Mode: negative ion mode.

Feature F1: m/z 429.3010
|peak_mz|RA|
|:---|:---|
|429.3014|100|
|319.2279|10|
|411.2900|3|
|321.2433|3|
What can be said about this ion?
Ion formula C27H41O4-; adduct and structure open.
Annotated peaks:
- m/z 429.3014 C27H41O4- (precursor)
- m/z 411.2900 C27H39O3- (loss of H2O)
- m/z 321.2433 C20H33O3- (loss of C7H8O)
- m/z 319.2279 C20H31O3- (loss of C7H10O)

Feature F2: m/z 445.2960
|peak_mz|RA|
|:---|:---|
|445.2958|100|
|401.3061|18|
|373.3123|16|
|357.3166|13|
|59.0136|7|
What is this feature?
Likely formula C27H42O5 ([M-H]-, ion C27H41O5-).
Annotated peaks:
- m/z 445.2958 C27H41O5- (precursor)
- m/z 401.3061 C26H41O3- (loss of CO2)
- m/z 373.3123 C25H41O2- (loss of C2O3)
- m/z 357.3166 C25H41O- (loss of C2O4)
- m/z 59.0136 C2H3O2-

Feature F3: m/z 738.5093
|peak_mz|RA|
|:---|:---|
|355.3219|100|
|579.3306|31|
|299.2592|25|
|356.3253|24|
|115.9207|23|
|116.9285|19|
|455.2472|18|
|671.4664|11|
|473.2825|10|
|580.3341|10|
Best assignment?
Not annotated.

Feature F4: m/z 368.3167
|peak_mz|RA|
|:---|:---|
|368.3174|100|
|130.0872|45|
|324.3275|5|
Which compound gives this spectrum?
Ion formula C22H42NO3-; adduct and structure open. Class: Carboxylic acids and derivatives.
Annotated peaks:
- m/z 368.3174 C22H42NO3- (precursor)
- m/z 324.3275 C21H42NO- (loss of CO2)
- m/z 130.0872 C6H12NO2-

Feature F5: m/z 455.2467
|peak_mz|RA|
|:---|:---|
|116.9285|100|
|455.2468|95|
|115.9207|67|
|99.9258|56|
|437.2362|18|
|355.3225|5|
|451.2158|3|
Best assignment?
Unknown.

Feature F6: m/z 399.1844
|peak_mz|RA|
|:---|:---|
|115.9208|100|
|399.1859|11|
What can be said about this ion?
No confident match or formula.

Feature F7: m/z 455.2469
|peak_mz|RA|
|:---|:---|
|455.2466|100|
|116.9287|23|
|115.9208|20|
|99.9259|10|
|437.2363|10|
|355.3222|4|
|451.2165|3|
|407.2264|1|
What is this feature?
Unassigned.

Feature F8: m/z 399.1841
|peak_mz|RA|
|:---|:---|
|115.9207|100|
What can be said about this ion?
Not annotated.

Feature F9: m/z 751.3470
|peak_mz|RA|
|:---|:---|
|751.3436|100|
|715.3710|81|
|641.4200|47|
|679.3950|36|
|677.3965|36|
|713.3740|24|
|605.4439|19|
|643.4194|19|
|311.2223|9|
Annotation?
Not annotated.

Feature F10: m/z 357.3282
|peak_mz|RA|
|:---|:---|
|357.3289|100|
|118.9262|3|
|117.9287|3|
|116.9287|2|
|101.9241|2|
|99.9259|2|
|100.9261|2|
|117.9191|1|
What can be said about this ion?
Not annotated.

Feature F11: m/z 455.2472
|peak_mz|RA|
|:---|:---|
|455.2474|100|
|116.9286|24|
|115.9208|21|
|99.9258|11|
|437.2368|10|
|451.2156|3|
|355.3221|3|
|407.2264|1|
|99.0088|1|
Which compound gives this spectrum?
Not annotated.

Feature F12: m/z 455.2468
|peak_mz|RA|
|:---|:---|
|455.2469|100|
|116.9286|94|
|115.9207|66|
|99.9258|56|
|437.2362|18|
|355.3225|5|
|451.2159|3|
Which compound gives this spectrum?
Unknown.
